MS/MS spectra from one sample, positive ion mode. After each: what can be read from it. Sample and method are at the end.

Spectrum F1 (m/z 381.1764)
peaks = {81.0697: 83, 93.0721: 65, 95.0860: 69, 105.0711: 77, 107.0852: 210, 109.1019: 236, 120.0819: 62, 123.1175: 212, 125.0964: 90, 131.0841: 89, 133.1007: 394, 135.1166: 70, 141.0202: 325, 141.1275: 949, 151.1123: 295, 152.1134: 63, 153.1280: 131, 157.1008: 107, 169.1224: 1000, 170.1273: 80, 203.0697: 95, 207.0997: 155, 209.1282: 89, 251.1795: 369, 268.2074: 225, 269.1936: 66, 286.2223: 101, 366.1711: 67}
Assigned ions: 169.1224 C10H17O2+, 141.1275 C9H17O+. C16H29O10+; most likely C16H28O10 as [M+H]+. No structure assigned. Confidence 0.92. Retention 197 s.

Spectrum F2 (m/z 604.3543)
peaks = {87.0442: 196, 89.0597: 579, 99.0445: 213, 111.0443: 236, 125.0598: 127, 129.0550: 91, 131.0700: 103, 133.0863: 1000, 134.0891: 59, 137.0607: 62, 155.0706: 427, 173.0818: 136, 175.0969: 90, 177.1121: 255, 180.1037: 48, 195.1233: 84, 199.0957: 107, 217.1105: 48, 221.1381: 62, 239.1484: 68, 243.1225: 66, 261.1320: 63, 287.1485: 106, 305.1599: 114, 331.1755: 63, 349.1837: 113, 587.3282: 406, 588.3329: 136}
Main product ions: 587.3282 C26H51O14+, 155.0706 C8H11O3+, 133.0863 C6H13O3+, 89.0597 C4H9O2+. C26H54NO14+; most likely C26H50O14 as [M+NH4]+. No structure assigned. Confidence 0.95. Retention 198 s.

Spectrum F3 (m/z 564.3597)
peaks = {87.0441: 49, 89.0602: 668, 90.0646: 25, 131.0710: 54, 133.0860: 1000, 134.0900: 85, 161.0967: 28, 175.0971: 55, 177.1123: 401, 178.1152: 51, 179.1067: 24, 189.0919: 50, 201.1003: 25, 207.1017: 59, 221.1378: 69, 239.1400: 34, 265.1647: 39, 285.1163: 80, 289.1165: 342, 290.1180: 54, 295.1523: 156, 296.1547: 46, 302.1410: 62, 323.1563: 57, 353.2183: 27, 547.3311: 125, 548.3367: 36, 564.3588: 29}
Main product ions: 133.0860 C6H13O3+, 89.0602 C4H9O2+. The ion is C24H54NO13+. Confidence 1.00. Retention 200 s.

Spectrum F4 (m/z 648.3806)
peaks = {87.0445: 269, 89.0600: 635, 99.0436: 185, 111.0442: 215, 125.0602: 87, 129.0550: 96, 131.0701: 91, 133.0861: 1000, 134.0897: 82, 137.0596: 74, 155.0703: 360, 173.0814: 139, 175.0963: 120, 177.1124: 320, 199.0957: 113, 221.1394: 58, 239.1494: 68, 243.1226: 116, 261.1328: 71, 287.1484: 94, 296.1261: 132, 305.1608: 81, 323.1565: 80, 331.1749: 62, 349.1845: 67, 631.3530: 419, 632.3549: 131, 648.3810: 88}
C28H58NO15+; most likely C28H54O15 as [M+NH4]+. No structure assigned. Confidence 0.94. Retention 203 s.
Chance of each structure for C28H54O15 [M+NH4]+: OCCOCCOCCOCCOCCOCCOC1COC2C(OCCOCCOCCOCCOCCO)COC12 (in silico), p=0.14; something else, p=0.86

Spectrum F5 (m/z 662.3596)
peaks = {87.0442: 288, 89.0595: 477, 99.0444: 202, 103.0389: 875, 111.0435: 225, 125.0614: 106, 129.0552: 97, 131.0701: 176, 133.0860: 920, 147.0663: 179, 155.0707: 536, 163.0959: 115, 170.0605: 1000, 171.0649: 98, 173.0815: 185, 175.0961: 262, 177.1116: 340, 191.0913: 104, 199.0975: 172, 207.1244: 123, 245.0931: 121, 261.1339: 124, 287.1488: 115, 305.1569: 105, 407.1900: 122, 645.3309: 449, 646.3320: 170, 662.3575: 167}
Main product ions: 170.0605 C11H8NO+, 133.0860 C6H13O3+, 103.0389 C4H7O3+. The ion is C28H56NO16+. Confidence 0.96. Retention 205 s.

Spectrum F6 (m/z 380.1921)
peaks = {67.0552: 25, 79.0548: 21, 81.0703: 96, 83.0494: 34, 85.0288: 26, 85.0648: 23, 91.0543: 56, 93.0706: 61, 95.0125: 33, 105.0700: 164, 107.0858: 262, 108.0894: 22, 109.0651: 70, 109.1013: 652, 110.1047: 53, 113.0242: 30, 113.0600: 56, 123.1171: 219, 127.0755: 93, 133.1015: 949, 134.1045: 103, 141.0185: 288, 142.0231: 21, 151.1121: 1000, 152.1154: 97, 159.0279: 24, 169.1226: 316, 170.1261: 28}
Fragment formulas: 151.1121 C10H15O+, 133.1015 C10H13+. C16H30NO9+; most likely C16H26O9 as [M+NH4]+. No structure assigned. Confidence 0.98. Retention 208 s.

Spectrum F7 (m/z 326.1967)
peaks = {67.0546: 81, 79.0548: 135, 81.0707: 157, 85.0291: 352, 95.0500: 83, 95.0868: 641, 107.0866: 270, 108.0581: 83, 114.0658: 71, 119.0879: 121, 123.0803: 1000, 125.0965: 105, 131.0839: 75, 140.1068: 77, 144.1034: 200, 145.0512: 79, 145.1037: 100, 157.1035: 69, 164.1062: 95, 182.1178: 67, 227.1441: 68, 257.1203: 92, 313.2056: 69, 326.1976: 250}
The ion is C17H28NO5+. Another ion of the same compound would help confirm this. Confidence 0.95. Retention 212 s.

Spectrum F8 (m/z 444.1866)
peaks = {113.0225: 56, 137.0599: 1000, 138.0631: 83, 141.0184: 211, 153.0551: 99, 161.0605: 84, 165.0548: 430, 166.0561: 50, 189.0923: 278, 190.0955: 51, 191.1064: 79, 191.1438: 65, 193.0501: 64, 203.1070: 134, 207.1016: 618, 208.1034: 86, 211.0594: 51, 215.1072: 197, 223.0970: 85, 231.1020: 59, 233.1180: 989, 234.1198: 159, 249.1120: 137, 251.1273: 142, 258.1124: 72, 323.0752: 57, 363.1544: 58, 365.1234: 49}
Peaks explained: 233.1180 C14H17O3+, 207.1016 C12H15O3+, 189.0923 C12H13O2+, 165.0548 C9H9O3+, 141.0184 C6H5O4+, 137.0599 C8H9O2+. C20H30NO10+; most likely C20H26O10 as [M+NH4]+. No structure assigned. Confidence 0.93. Retention 213 s.
Chance of each structure for C20H26O10 [M+NH4]+: delta-CEHC glucuronide, Cc1cc(OC2OC(C(=O)O)C(O)C(O)C2O)cc2c1OC(C)(CCC(=O)O)CC2, p=0.13; something else, p=0.87

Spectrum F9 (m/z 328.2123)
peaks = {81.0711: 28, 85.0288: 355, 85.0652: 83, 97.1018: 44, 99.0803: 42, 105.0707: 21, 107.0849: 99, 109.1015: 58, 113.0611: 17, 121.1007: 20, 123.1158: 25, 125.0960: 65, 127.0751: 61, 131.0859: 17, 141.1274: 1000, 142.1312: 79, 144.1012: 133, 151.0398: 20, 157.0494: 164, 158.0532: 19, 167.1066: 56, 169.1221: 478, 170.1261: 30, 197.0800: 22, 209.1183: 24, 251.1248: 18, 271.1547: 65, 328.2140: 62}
Fragment formulas: 169.1221 C10H17O2+, 157.0494 C7H9O4+, 141.1274 C9H17O+, 85.0288 C4H5O2+. The ion is C17H30NO5+. Confidence 0.99. Retention 216 s.

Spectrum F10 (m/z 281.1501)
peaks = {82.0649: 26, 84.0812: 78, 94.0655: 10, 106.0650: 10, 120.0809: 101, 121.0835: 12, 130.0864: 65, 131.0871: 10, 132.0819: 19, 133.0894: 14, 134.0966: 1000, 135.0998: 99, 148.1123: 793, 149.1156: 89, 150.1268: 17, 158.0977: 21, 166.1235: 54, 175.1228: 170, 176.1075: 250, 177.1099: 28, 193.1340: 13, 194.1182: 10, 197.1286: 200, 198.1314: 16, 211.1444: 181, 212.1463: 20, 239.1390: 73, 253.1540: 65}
Fragments: 197.1286 C10H17N2O2+, 176.1075 C11H14NO+, 148.1123 C10H14N+, 134.0966 C9H12N+. The ion is C14H21N2O4+. Confidence 0.98. Retention 219 s.
Chance of each structure for C14H20N2O4 [M+H]+: CC(=O)NC(CCCCn1c(C)ccc1C=O)C(=O)O (in silico), p=0.14; CC(=O)NC1C=CC(CCC(NC(C)=O)C(=O)O)C=C1, p=0.09; CC(=O)NC(CCCCn1cccc1C(C)=O)C(=O)O (in silico), p=0.04; something else, p=0.73

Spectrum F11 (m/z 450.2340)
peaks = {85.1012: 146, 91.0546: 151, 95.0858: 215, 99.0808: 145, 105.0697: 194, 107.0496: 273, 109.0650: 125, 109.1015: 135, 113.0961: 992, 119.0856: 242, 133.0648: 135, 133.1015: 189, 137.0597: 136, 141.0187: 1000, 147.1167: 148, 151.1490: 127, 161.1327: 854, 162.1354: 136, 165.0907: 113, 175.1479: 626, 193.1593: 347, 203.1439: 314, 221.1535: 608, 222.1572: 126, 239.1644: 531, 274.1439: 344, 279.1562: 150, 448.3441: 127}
Fragments: 141.0187 C6H5O4+, 113.0961 C7H13O+. C20H36NO10+; most likely C20H32O10 as [M+NH4]+. No structure assigned. Confidence 0.91. Retention 239 s.

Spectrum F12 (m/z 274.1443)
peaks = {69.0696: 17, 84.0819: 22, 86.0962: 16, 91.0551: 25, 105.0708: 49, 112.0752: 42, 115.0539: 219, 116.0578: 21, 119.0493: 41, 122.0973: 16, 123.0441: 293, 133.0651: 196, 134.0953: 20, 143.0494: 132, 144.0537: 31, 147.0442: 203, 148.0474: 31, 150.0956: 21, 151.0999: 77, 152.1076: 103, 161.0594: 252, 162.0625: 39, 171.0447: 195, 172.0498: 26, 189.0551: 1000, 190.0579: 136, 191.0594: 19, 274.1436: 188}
The ion is C16H20NO3+. Confidence 1.00. Retention 243 s.

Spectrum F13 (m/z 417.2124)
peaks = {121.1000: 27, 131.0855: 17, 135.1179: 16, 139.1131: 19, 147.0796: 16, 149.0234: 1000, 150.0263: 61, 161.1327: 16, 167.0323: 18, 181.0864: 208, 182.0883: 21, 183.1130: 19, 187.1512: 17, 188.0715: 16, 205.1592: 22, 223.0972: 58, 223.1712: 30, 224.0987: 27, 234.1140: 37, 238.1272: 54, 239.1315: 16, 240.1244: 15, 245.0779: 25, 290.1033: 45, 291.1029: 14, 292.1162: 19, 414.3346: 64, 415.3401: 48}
The ion is C20H33O9+. Another ion of the same compound would help confirm this. Confidence 0.95. Retention 246 s.

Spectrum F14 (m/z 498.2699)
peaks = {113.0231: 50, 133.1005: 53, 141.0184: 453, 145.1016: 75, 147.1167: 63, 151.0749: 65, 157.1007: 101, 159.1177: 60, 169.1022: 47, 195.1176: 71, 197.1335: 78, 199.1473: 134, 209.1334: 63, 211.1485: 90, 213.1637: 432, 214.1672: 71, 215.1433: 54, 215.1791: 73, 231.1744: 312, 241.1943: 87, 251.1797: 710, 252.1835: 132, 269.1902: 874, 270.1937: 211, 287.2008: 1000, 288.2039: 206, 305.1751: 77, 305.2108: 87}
Peaks explained: 287.2008 C19H27O2+, 269.1902 C19H25O+. C25H40NO9+; most likely C25H36O9 as [M+NH4]+. No structure assigned. Class: Steroids and steroid derivatives. Confidence 0.92. Retention 259 s.
Chance of each structure for C25H36O9 [M+NH4]+: 11-Oxo-androsterone glucuronide, CC12CC(=O)C3C(CCC4CC(OC5OC(C(=O)O)C(O)C(O)C5O)CCC43C)C1CCC2=O, p=0.10; something else, p=0.90

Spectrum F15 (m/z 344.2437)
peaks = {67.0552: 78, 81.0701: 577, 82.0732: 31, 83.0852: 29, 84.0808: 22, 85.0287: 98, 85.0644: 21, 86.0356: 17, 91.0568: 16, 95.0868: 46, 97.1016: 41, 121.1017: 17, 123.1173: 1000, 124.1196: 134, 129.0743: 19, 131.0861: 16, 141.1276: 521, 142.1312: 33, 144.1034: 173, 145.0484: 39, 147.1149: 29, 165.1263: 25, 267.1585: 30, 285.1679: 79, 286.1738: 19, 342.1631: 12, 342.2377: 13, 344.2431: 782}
Assigned ions: 123.1173 C9H15+, 81.0701 C6H9+. The ion is C18H34NO5+. Confidence 0.99. Retention 259 s.

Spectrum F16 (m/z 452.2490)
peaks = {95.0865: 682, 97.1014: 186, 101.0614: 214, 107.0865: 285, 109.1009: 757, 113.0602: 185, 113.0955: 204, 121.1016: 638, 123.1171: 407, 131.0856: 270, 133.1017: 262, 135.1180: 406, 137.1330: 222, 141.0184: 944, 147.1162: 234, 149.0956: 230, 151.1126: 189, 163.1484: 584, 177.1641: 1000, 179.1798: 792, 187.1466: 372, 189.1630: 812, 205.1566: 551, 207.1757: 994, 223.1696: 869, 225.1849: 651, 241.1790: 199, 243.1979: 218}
Peaks explained: 177.1641 C13H21+, 141.0184 C6H5O4+. The ion is C20H38NO10+. Confidence 0.97. Retention 261 s.

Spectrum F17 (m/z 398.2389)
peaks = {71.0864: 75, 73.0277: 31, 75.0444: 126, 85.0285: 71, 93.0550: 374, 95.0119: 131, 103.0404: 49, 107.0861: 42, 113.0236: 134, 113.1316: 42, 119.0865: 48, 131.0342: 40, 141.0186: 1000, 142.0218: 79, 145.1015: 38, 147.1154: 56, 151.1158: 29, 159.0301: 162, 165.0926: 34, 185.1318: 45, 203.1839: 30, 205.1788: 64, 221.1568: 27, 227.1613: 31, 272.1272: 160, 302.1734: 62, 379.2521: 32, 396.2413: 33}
Peaks explained: 141.0186 C6H5O4+, 113.0236 C5H5O3+, 93.0550 C3H9O3+, 85.0285 C4H5O2+, 75.0444 C3H7O2+, 71.0864 C5H11+. C17H36NO9+; most likely C17H32O9 as [M+NH4]+. No structure assigned. Confidence 0.95. Retention 267 s.

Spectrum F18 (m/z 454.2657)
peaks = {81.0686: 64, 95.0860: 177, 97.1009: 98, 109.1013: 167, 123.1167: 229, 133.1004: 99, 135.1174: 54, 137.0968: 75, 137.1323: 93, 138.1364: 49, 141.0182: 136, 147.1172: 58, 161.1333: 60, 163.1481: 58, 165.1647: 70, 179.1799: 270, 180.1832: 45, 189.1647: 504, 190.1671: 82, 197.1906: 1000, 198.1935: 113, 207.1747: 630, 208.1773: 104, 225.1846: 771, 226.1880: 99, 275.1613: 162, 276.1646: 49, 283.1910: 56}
Fragments: 225.1846 C14H25O2+, 207.1747 C14H23O+, 197.1906 C13H25O+. C20H40NO10+; most likely C20H36O10 as [M+NH4]+. No structure assigned. Class: Fatty Acyls. Confidence 0.97. Retention 272 s.

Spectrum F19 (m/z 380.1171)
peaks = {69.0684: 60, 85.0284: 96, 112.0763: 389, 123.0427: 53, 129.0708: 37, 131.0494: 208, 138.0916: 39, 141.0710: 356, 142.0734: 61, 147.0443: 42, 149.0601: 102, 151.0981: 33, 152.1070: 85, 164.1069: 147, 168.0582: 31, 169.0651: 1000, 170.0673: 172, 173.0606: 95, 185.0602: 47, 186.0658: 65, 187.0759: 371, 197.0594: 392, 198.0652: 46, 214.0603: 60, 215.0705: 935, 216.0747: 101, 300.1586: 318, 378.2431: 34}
C18H22NO6S+; most likely C18H21NO6S as [M+H]+. No structure assigned. Confidence 0.93. Retention 280 s.

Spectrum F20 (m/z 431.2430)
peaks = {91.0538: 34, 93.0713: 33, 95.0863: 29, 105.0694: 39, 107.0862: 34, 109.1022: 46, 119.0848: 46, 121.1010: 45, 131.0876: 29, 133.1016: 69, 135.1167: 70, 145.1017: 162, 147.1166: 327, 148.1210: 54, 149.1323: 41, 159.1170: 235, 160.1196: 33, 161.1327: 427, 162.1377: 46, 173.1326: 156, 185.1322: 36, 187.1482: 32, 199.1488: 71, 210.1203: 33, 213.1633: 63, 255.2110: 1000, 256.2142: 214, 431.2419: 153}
Fragments: 255.2110 C19H27+, 161.1327 C12H17+. The ion is C25H35O6+. Class: Steroids and steroid derivatives. Confidence 1.00. Retention 290 s.

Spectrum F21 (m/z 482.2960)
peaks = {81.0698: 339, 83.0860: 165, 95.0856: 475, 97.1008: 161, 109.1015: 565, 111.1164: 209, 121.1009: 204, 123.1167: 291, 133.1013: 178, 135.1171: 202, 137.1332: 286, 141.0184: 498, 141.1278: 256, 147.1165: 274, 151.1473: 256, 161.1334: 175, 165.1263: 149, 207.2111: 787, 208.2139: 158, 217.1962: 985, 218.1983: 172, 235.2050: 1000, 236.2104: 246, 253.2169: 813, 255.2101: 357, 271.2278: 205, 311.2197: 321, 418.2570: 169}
Fragment formulas: 235.2050 C16H27O+, 217.1962 C16H25+. C22H44NO10+; most likely C22H40O10 as [M+NH4]+. No structure assigned. Confidence 0.99. Retention 297 s.

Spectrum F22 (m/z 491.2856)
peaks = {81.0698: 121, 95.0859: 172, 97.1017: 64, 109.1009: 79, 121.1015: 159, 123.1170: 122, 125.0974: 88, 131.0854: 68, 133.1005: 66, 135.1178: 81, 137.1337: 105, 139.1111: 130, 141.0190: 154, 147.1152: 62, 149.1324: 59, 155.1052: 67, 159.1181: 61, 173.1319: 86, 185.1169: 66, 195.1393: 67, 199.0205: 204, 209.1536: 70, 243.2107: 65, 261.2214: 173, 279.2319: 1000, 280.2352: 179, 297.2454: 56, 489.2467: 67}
Main product ions: 279.2319 C18H31O2+, 261.2214 C18H29O+, 141.0190 C6H5O4+, 139.1111 C9H15O+, 121.1015 C9H13+, 95.0859 C7H11+. C24H43O10+; most likely C24H42O10 as [M+H]+. No structure assigned. Class: Fatty Acyls. Confidence 0.93. Retention 312 s.
Chance of each structure for C24H42O10 [M+H]+: 12-Hydroxy-13-O-glucuronoside-octadec-9Z-enoate, CCCCCC(O)C(CC=CCCCCCCCC(=O)O)OC1OC(C(=O)O)C(O)C(O)C1O, p=0.10; 12-O-Glucuronoside-13-hydroxyoctadec-9Z-enoate, CCCCCC(OC1OC(C(=O)O)C(O)C(O)C1O)C(O)CC=CCCCCCCCC(=O)O, p=0.10; 9-Hydroxy-10-O-glucuronoside-12Z-octadecenoate, CCCCCC=CCC(OC1OC(C(=O)O)C(O)C(O)C1O)C(O)CCCCCCCC(=O)O, p=0.09; 10-Hydroxy-octadec-12Z-enoate-9-glucuronide, CCCCCC=CCC(O)C(CCCCCCCC(=O)O)OC1OC(C(=O)O)C(O)C(O)C1O, p=0.04; something else, p=0.67

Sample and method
Species: Homo sapiens
MS platform: maXis
Run details: material: urine; treatment: before probiotic supplement; method: C18 RP-UHPLC, positive, Bruker maXis Impact; clinical group: pregnant
Title: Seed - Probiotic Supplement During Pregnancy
Keywords: vaginal swabs, rectal swabs, urine, probiotic, pregnant
